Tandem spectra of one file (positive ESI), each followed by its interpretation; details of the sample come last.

MsmsSpectrum(title=1, precursor_charge="1+", parent_mz=256.2631, mz=[57.0704, 69.0702, 71.0495, 71.0857, 74.0604, 81.0700, 83.0857, 85.1012, 88.0759, 89.0597, 93.0698, 95.0854, 97.1011, 102.0914, 109.1017, 116.1069, 130.1226, 133.0859, 144.1383, 239.1486, 256.2634], intensity=[6.72, 1.88, 0.57, 3.27, 2.76, 0.77, 0.89, 2.24, 10.46, 2.43, 0.54, 1.62, 0.62, 5.66, 0.58, 1.81, 0.57, 1.39, 0.60, 1.76, 100.00], ann=["C4H9+", "C5H9+", "C4H7O+", "C5H11+", "C3H8NO+", "C6H9+", "C6H11+", "C6H13+", "C4H10NO+", "", "", "C7H11+", "C7H13+", "C5H12NO+", "C8H13+", "C6H14NO+", "C7H16NO+", "", "C8H18NO+", "", "precursor"])
Interpretation: Neutral formula C16H33NO ([M+H]+); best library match Palmitamide, SMILES C(N)(=O)CCCCCCCCCCCCCCC. Lipid shorthand: FA 16:0 amide. The spectrum does not place double bonds or branches. Compound class: Lipids and lipid-like molecules > Fatty Acyls. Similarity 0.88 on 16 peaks. Retention time: 5.6 min.

MsmsSpectrum(title=2, precursor_charge="1+", parent_mz=461.3623, mz=[57.0704, 67.0546, 69.0702, 81.0701, 83.0857, 95.0855, 97.1011, 109.1012, 123.1167, 149.0962, 163.1119, 164.0833, 165.0911, 166.0944, 175.1117, 177.0909, 179.0704, 191.1066, 205.1224, 426.3485, 443.3527, 444.3590], intensity=[2.73, 2.62, 5.66, 13.88, 4.31, 10.75, 3.36, 8.68, 6.56, 7.58, 7.18, 6.54, 100.00, 10.93, 3.03, 6.76, 3.13, 4.90, 11.04, 4.37, 5.79, 13.20], ann=["", "", "C5H9+", "C6H9+", "C6H11+", "C7H11+", "", "C8H13+", "C9H15+", "C10H13O+", "C11H15O+", "", "C10H13O2+", "", "", "C11H13O2+", "", "C12H15O2+", "C13H17O2+", "", "C29H47O3+ (loss of H2O)", "C29H48O3+•"])
Interpretation: Ion formula C29H49O4+; adduct and structure open. Likely class: Prenol lipids. Retention time: 5.6 min.

MsmsSpectrum(title=3, precursor_charge="1+", parent_mz=166.0974, mz=[83.0605, 84.0445, 85.0398, 124.0870, 125.0710, 125.0822, 125.0905, 126.0661, 148.0869, 149.0711, 150.0654, 166.0975], intensity=[4.14, 13.81, 6.06, 100.00, 9.49, 8.95, 5.81, 3.09, 4.86, 5.82, 2.20, 52.44], ann=["C4H7N2+ (loss of C4H5NO)", "C4H6NO+ (loss of C4H6N2)", "C3H5N2O+ (loss of C5H7N)", "C6H10N3+ (loss of C2H2O)", "C6H9N2O+ (loss of C2H3N)", "", "", "", "C8H10N3+ (loss of H2O)", "C8H9N2O+ (loss of NH3)", "", "precursor"])
Interpretation: Ion formula C8H12N3O+; adduct and structure open. Retention time: 5.7 min.

MsmsSpectrum(title=4, precursor_charge="1+", parent_mz=270.2788, mz=[55.0548, 57.0704, 69.0702, 70.0655, 71.0858, 83.0858, 84.0809, 88.0759, 97.1012, 102.0915, 116.1070, 158.1541, 159.1572, 228.2323, 229.2357, 230.2388, 270.2789], intensity=[2.22, 11.69, 2.60, 2.51, 13.04, 2.59, 3.13, 1.15, 1.50, 2.55, 1.39, 17.16, 1.87, 43.26, 9.17, 1.05, 100.00], ann=["C4H7+", "C4H9+", "C5H9+", "C4H8N+", "C5H11+", "C6H11+", "C5H10N+", "", "", "C5H12NO+", "", "C9H20NO+", "", "C14H30NO+ (loss of C3H6)", "", "", "precursor"])
Interpretation: Ion C17H36NO+, likely [M+H]+ of C17H35NO; structure open. Retention time: 5.7 min.

MsmsSpectrum(title=5, precursor_charge="1+", parent_mz=598.4528, mz=[55.0548, 57.0704, 59.0497, 71.0858, 73.0288, 81.0701, 85.1013, 87.0444, 89.0598, 93.0699, 95.0858, 97.1012, 109.1014, 115.0754, 117.0910, 125.0956, 133.0857, 133.1024, 145.1017, 177.1115, 474.2492, 598.4456], intensity=[5.23, 35.67, 28.17, 40.80, 100.00, 10.08, 21.74, 5.87, 88.77, 5.90, 14.60, 8.87, 5.23, 5.16, 5.69, 5.66, 37.21, 5.16, 8.97, 8.04, 5.17, 6.21], ann=["C4H7+", "C4H9+", "C3H7O+", "C5H11+", "C3H5O2+", "C6H9+", "C6H13+", "C4H7O2+", "C4H9O2+", "C7H9+", "C7H11+", "C7H13+", "C8H13+", "C6H11O2+", "C6H13O2+", "C8H13O+", "C6H13O3+", "", "C11H13+", "C8H17O4+", "", ""])
Interpretation: Ion C30H64NO10+, likely [M+NH4]+ of C30H60O10; structure open. Retention time: 5.7 min.
Chance of each structure for C30H60O10 [M+NH4]+: 0.47 CCCCCCCCCCCCCC(=O)OCCOCCOCCOCCOCCOCCOCCOCCO; 0.53 none of these

MsmsSpectrum(title=6, precursor_charge="1+", parent_mz=408.3693, mz=[57.0704, 69.0702, 71.0858, 73.0288, 81.0699, 85.1014, 89.0598, 90.0633, 95.0858, 97.1013, 100.0757, 107.0704, 133.0859, 151.0968, 156.1384, 177.1121, 195.1227, 196.1261, 265.1587, 391.3426, 392.3463], intensity=[63.43, 3.49, 24.01, 4.20, 2.84, 15.30, 100.00, 3.13, 3.05, 3.77, 5.89, 9.70, 44.41, 6.13, 32.42, 9.92, 52.64, 4.84, 3.08, 19.87, 7.46], ann=["C4H9+", "", "C5H11+", "C3H5O2+", "", "C6H13+", "", "", "", "", "", "C4H11O3+", "", "C6H15O4+", "C9H18NO+", "", "C8H19O5+", "", "", "C22H47O5+ (loss of NH3)", ""])
Interpretation: Ion formula C22H50NO5+; adduct and structure open. Retention time: 5.7 min.

MsmsSpectrum(title=7, precursor_charge="1+", parent_mz=378.3198, mz=[57.0704, 71.0859, 73.0287, 74.0321, 85.1013, 89.0597, 133.0859, 151.0966, 156.1384, 161.0805, 179.0916, 333.2999], intensity=[34.23, 16.72, 100.00, 3.30, 9.72, 29.42, 8.84, 33.52, 14.12, 5.91, 14.33, 4.02], ann=["C4H9+", "C5H11+", "C3H5O2+", "", "C6H13+", "", "", "C6H15O4+", "C9H18NO+", "C7H13O4+", "C7H15O5+", "C19H41O4+ (loss of CH3NO)"])
Interpretation: Ion C20H44NO5+, likely [M+NH4]+ of C20H40O5; structure open. Retention time: 5.7 min.
Chance of each structure for C20H40O5 [M+NH4]+: 0.17 CCCCCCCCCCCCCOCCOCCOCCOC=O (in silico); 0.83 none of these

MsmsSpectrum(title=8, precursor_charge="1+", parent_mz=422.3463, mz=[57.0704, 71.0859, 73.0287, 81.0701, 83.0855, 85.1013, 89.0598, 91.9267, 95.0855, 97.1013, 107.0703, 109.1010, 123.1168, 133.0859, 147.1164, 151.0967, 159.1171, 177.1120, 195.1228, 205.1073, 223.1181, 377.3266], intensity=[41.33, 37.72, 89.16, 5.53, 8.84, 26.07, 100.00, 3.99, 5.04, 5.24, 9.35, 10.28, 3.77, 53.71, 3.47, 5.22, 3.72, 13.39, 87.45, 4.07, 12.05, 27.15], ann=["C4H9+", "C5H11+", "C3H5O2+", "C6H9+", "C6H11+", "C6H13+", "", "", "C7H11+", "C7H13+", "C4H11O3+", "C8H13+", "", "", "", "C6H15O4+", "", "", "C8H19O5+", "C9H17O5+", "C9H19O6+", "C21H45O5+ (loss of CH3NO)"])
Interpretation: Ion C22H48NO6+, likely [M+NH4]+ of C22H44O6; structure open. Likely class: Carboxylic acids and derivatives. Retention time: 5.7 min.
Chance of each structure for C22H44O6 [M+NH4]+: 0.20 CCCCCCCCCCCCCOCCOCCOCCOCCOC=O (in silico); 0.80 none of these

MsmsSpectrum(title=9, precursor_charge="1+", parent_mz=411.3621, mz=[81.0701, 95.0856, 107.0856, 109.1013, 119.0856, 121.1012, 123.1169, 133.1012, 135.1168, 147.1170, 149.1327, 161.1326, 163.1483, 175.1482, 177.1640, 189.1639, 191.1795, 201.1639, 203.1796, 217.1952, 257.2264, 411.3621], intensity=[37.28, 100.00, 34.79, 95.41, 33.08, 47.12, 33.81, 42.31, 39.50, 32.10, 31.76, 35.79, 32.08, 48.12, 42.04, 58.40, 30.81, 26.93, 57.13, 34.11, 24.26, 43.51], ann=["C6H9+", "C7H11+", "C8H11+", "C8H13+", "C9H11+", "C9H13+", "C9H15+", "C10H13+", "C10H15+", "C11H15+", "C11H17+", "C12H17+", "C12H19+", "C13H19+", "C13H21+", "C14H21+", "C14H23+", "C15H21+", "C15H23+", "C16H25+", "C19H29+", "precursor"])
Interpretation: Ion formula C29H47O+; adduct and structure open. Retention time: 5.7 min.

MsmsSpectrum(title=10, precursor_charge="1+", parent_mz=459.3464, mz=[57.0705, 69.0703, 81.0701, 83.0857, 95.0855, 97.1011, 109.1014, 135.1169, 149.0966, 163.1118, 164.0839, 165.0912, 166.0945, 177.0910, 191.1068, 199.1115, 203.1071, 205.1225, 414.3486, 441.3368, 442.3425, 459.3463], intensity=[3.88, 8.25, 7.92, 6.63, 10.79, 4.84, 6.58, 4.74, 9.92, 4.21, 4.92, 100.00, 7.45, 9.48, 8.59, 4.27, 5.75, 17.09, 4.47, 11.80, 5.76, 4.76], ann=["", "C5H9+", "C6H9+", "C6H11+", "C7H11+", "C7H13+", "C8H13+", "C10H15+", "C10H13O+", "C11H15O+", "", "C10H13O2+", "", "C11H13O2+", "C12H15O2+", "C14H15O+", "C13H15O2+", "C13H17O2+", "", "C29H45O3+ (loss of H2O)", "", "precursor"])
Interpretation: Ion formula C29H47O4+; adduct and structure open. Retention time: 5.8 min.

MsmsSpectrum(title=11, precursor_charge="1+", parent_mz=524.4172, mz=[57.0705, 59.0496, 67.0547, 71.0860, 73.0288, 81.0699, 85.1012, 89.0598, 95.0858, 109.1010, 133.0861, 133.1011, 153.0399, 177.1116, 179.9804, 233.1141, 283.1747, 507.4107], intensity=[27.93, 4.81, 6.43, 10.62, 54.79, 9.20, 10.30, 100.00, 19.43, 7.59, 50.49, 6.56, 4.83, 9.81, 4.83, 5.22, 21.07, 6.99], ann=["C4H9+", "C3H7O+", "C5H7+", "C5H11+", "C3H5O2+", "C6H9+", "C6H13+", "", "C7H11+", "C8H13+", "", "C10H13+", "C4H9O6+", "", "", "", "C12H27O7+", ""])
Interpretation: Ion C27H58NO8+, likely [M+NH4]+ of C27H54O8; structure open. Likely class: Carboxylic acids and derivatives. Retention time: 5.8 min.
Chance of each structure for C27H54O8 [M+NH4]+: 0.14 CCCCCCCCCCCCCCOCCOCCOCCOCCOCCOCCOC=O (in silico); 0.86 none of these

MsmsSpectrum(title=12, precursor_charge="1+", parent_mz=436.3633, mz=[57.0704, 69.0702, 71.0859, 73.0287, 74.0321, 83.0857, 85.1014, 89.0599, 90.0632, 95.0854, 107.0702, 133.0860, 151.0963, 177.1121, 195.1230, 196.1249, 205.1062, 223.1179, 285.2801, 301.7818, 372.4451, 391.3427], intensity=[33.01, 4.74, 36.47, 100.00, 4.68, 2.76, 20.15, 99.17, 4.61, 2.84, 3.04, 48.39, 4.93, 5.26, 85.21, 4.39, 2.73, 13.53, 3.44, 3.00, 2.82, 18.35], ann=["C4H9+", "C5H9+", "C5H11+", "C3H5O2+", "", "", "C6H13+", "", "", "", "", "", "C6H15O4+", "", "C8H19O5+", "", "", "C9H19O6+", "", "", "", "C22H47O5+ (loss of CH3NO)"])
Interpretation: Ion C23H50NO6+, likely [M+NH4]+ of C23H46O6; structure open. Retention time: 5.8 min.
Chance of each structure for C23H46O6 [M+NH4]+: 0.21 CCCCCCCCCCCCCCOCCOCCOCCOCCOC=O (in silico); 0.79 none of these

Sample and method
Organism or sample type: Mus musculus
MS platform: Q Exactive
Preparation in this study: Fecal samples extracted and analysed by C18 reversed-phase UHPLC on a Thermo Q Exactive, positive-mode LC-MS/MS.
Latitude and longitude as deposited: 42.06 N, 87.67 W
Medium: regular chow diet
Treatment: control (no sleep disruption)
Method: C18 RP UHPLC, Q Exactive, positive mode
Material: feces
Strain: C57BL/6N
Time: day 4 of sleep disruption
Dataset: ONR MouseStudy
